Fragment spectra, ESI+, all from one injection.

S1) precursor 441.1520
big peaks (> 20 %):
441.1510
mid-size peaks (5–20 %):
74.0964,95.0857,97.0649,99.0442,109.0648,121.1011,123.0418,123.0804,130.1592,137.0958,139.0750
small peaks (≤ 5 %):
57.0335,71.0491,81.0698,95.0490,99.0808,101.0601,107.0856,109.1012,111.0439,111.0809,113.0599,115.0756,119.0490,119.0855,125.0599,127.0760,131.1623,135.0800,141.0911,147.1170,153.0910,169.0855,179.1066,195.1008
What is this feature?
Likely formula C22H26O8 ([M+Na]+, ion C22H26NaO8+). Another ion of the same compound would help confirm this. Estimated probability 0.92. Eluted at 343 s.
Peak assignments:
- 441.1510 = precursor
- 195.1008 = C11H15O3+
- 179.1066 = C11H15O2+
- 169.0855 = C9H13O3+
- 153.0910 = C9H13O2+
- 147.1170 = C11H15+
- 141.0911 = C8H13O2+
- 139.0750 = C8H11O2+
- 137.0958 = C9H13O+
- 135.0800 = C9H11O+
- 127.0760 = C7H11O2+
- 125.0599 = C7H9O2+
- 123.0804 = C8H11O+
- 123.0418 = C5H8NaO2+
- 121.1011 = C9H13+
- 119.0855 = C9H11+
- 119.0490 = C8H7O+
- 115.0756 = C6H11O2+
- 113.0599 = C6H9O2+
- 111.0809 = C7H11O+
- 111.0439 = C6H7O2+
- 109.1012 = C8H13+
- 109.0648 = C7H9O+
- 107.0856 = C8H11+
- 101.0601 = C5H9O2+
- 99.0808 = C6H11O+
- 99.0442 = C5H7O2+
- 97.0649 = C6H9O+
- 95.0857 = C7H11+
- 95.0490 = C6H7O+
- 81.0698 = C6H9+
- 71.0491 = C4H7O+
- 57.0335 = C3H5O+

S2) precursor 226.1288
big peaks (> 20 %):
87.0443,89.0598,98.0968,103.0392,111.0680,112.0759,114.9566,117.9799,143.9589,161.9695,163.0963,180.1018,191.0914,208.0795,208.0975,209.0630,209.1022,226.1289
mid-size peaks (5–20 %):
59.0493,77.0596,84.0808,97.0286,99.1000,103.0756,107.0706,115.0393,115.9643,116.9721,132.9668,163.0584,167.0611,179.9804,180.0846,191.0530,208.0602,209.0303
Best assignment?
Composition C8H20NO6+; not identified further. Estimated probability 0.98. Eluted at 155 s.
Peak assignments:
- 226.1289 = precursor
- 209.1022 = C8H17O6+ loss of NH3
- 191.0914 = C8H15O5+ loss of H2O + NH3
- 163.0963 = C7H15O4+ loss of CH5NO2
- 115.0393 = C5H7O3+
- 107.0706 = C4H11O3+
- 103.0756 = C5H11O2+
- 103.0392 = C4H7O3+
- 97.0286 = C5H5O2+
- 89.0598 = C4H9O2+
- 87.0443 = C4H7O2+
- 77.0596 = C3H9O2+
- 59.0493 = C3H7O+

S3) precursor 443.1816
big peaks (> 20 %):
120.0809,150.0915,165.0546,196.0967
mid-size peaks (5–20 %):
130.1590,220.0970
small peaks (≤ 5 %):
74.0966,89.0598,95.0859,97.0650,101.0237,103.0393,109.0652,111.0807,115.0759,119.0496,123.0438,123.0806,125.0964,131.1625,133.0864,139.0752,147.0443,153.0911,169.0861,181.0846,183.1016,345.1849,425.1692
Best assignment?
Likely formula C23H26N2O7 ([M+H]+, ion C23H27N2O7+). Likely class: Carboxylic acids and derivatives. Estimated probability 1.00. Eluted at 251 s.
Peak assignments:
- 220.0970 = C12H14NO3+
- 196.0967 = C10H14NO3+
- 169.0861 = C9H13O3+
- 165.0546 = C9H9O3+
- 150.0915 = C9H12NO+
- 123.0438 = C7H7O2+
- 120.0809 = C8H10N+
- 97.0650 = C6H9O+
- 89.0598 = C4H9O2+
Structure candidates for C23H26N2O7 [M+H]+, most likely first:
- CN(C(=O)C(Cc1ccccc1)NC(=O)CCC(=O)O)C(Cc1ccc(O)cc1)C(=O)O (in silico) (0.16)
- other (0.84)

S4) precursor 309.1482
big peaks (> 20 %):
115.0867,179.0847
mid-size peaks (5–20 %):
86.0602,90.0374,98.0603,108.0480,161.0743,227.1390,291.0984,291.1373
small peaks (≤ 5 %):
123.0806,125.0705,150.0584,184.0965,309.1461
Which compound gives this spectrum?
Likely formula C12H24N2O5S ([M+H]+, ion C12H25N2O5S+). Likely class: Carboxylic acids and derivatives. Estimated probability 1.00. Eluted at 148 s.
Peak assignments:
- 309.1461 = precursor
- 291.1373 = C12H23N2O4S+ loss of H2O
- 227.1390 = C11H19N2O3+ loss of CH6O2S
- 179.0847 = C6H15N2O2S+
- 161.0743 = C6H13N2OS+
- 115.0867 = C5H11N2O+
- 108.0480 = C3H10NOS+
- 98.0603 = C5H8NO+
- 90.0374 = C3H8NS+
- 86.0602 = C4H8NO+

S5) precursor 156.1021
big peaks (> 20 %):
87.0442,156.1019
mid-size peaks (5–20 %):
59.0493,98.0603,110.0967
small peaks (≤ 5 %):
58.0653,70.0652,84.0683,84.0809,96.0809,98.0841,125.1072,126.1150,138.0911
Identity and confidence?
Likely formula C8H13NO2 ([M+H]+, ion C8H14NO2+). Estimated probability 0.74. Eluted at 62 s.
Peak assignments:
- 156.1019 = precursor
- 138.0911 = C8H12NO+ loss of H2O
- 110.0967 = C7H12N+ loss of CH2O2
- 98.0603 = C5H8NO+ loss of C3H6O
- 96.0809 = C6H10N+ loss of C2H4O2
- 87.0442 = C4H7O2+ loss of C4H7N
- 59.0493 = C3H7O+ loss of C5H7NO

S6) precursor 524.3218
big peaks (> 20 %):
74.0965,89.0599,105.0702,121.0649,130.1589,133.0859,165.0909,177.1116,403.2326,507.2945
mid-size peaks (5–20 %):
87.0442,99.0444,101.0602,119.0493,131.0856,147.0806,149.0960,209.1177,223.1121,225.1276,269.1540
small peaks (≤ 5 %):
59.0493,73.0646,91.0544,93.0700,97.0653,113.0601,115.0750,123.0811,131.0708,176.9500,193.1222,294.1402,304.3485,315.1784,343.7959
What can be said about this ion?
Tentative composition C28H46NO8+. Estimated probability 0.57. Eluted at 416 s.
Peak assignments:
- 507.2945 = C28H43O8+ loss of NH3
- 403.2326 = C20H35O8+
- 269.1540 = C18H21O2+
- 225.1276 = C16H17O+
- 223.1121 = C16H15O+
- 209.1177 = C12H17O3+
- 165.0909 = C10H13O2+
- 149.0960 = C10H13O+
- 147.0806 = C10H11O+
- 131.0856 = C10H11+
- 131.0708 = C6H11O3+
- 121.0649 = C8H9O+
- 119.0493 = C8H7O+
- 105.0702 = C8H9+
- 101.0602 = C5H9O2+
- 99.0444 = C5H7O2+
- 93.0700 = C7H9+
- 87.0442 = C4H7O2+

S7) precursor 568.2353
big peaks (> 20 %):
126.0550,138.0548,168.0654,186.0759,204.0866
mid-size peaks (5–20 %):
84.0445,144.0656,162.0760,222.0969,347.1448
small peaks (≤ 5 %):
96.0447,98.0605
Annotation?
Likely formula C22H37N3O14 ([M+H]+, ion C22H38N3O14+). Likely class: Organooxygen compounds. Estimated probability 0.99. Eluted at 149 s.
Peak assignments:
- 347.1448 = C14H23N2O8+
- 222.0969 = C8H16NO6+
- 204.0866 = C8H14NO5+
- 186.0759 = C8H12NO4+
- 168.0654 = C8H10NO3+
- 162.0760 = C6H12NO4+
- 144.0656 = C6H10NO3+
- 138.0548 = C7H8NO2+
- 126.0550 = C6H8NO2+
- 98.0605 = C5H8NO+
- 84.0445 = C4H6NO+
Structure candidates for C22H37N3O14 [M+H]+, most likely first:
- (NAG)(NAM)-A, CC(=O)NC1C(OC2C(CO)OC(O)C(NC(C)=O)C2OC(C)C(=O)NC(C)C(=O)O)OC(CO)C(O)C1O (0.11)
- CC(=O)NC1C(O)OC(CO)C(OC2OC(CO)C(O)C(OC(C)C(=O)NC(C)C(=O)O)C2NC(C)=O)C1O (in silico) (0.05)
- other (0.84)

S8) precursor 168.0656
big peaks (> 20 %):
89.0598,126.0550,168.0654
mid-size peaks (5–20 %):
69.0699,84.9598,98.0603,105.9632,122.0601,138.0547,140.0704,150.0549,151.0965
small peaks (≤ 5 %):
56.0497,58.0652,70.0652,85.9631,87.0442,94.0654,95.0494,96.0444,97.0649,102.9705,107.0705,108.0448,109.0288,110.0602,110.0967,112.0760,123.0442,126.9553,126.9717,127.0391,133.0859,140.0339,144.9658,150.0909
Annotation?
Composition C8H10NO3+; not identified further. Estimated probability 1.00. Eluted at 143 s.
Peak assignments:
- 168.0654 = precursor
- 150.0549 = C8H8NO2+ loss of H2O
- 140.0704 = C7H10NO2+ loss of CO
- 138.0547 = C7H8NO2+ loss of CH2O
- 127.0391 = C6H7O3+ loss of C2H3N
- 126.0550 = C6H8NO2+ loss of C2H2O
- 123.0442 = C7H7O2+ loss of CH3NO
- 122.0601 = C7H8NO+ loss of CH2O2
- 112.0760 = C6H10NO+ loss of C2O2
- 109.0288 = C6H5O2+ loss of C2H5NO
- 108.0448 = C6H6NO+ loss of C2H4O2
- 98.0603 = C5H8NO+ loss of C3H2O2
- 97.0649 = C6H9O+ loss of C2HNO2
- 96.0444 = C5H6NO+ loss of C3H4O2
- 94.0654 = C6H8N+ loss of C2H2O3
- 70.0652 = C4H8N+ loss of C4H2O3
- 69.0699 = C5H9+ loss of C3HNO3
- 56.0497 = C3H6N+

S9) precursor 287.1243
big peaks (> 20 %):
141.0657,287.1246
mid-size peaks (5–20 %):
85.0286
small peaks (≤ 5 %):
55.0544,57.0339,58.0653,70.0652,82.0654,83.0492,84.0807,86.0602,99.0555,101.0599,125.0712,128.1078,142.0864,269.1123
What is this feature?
Likely formula C12H18N2O6 ([M+H]+, ion C12H19N2O6+). Estimated probability 0.74. Eluted at 141 s.
Peak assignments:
- 287.1246 = precursor
- 141.0657 = C6H9N2O2+
- 85.0286 = C4H5O2+
- 83.0492 = C5H7O+
- 57.0339 = C3H5O+

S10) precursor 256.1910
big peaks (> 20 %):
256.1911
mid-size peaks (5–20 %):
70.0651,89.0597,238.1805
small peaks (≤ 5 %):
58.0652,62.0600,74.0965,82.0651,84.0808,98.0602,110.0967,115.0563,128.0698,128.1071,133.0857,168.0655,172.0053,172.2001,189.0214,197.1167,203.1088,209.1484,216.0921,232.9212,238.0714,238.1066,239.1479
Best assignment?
Composition C14H26NO3+; not identified further. Estimated probability 0.97. Eluted at 151 s.
Peak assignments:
- 256.1911 = precursor
- 238.1805 = C14H24NO2+ loss of H2O
- 197.1167 = C11H17O3+ loss of C3H9N
- 128.1071 = C7H14NO+
- 128.0698 = C6H10NO2+
- 110.0967 = C7H12N+
- 98.0602 = C5H8NO+
- 84.0808 = C5H10N+
- 82.0651 = C5H8N+
- 74.0965 = C4H12N+
- 70.0651 = C4H8N+
- 62.0600 = C2H8NO+
- 58.0652 = C3H8N+

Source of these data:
Species named by the depositors: Cyanobacteria
MS platform: Q Exactive
Study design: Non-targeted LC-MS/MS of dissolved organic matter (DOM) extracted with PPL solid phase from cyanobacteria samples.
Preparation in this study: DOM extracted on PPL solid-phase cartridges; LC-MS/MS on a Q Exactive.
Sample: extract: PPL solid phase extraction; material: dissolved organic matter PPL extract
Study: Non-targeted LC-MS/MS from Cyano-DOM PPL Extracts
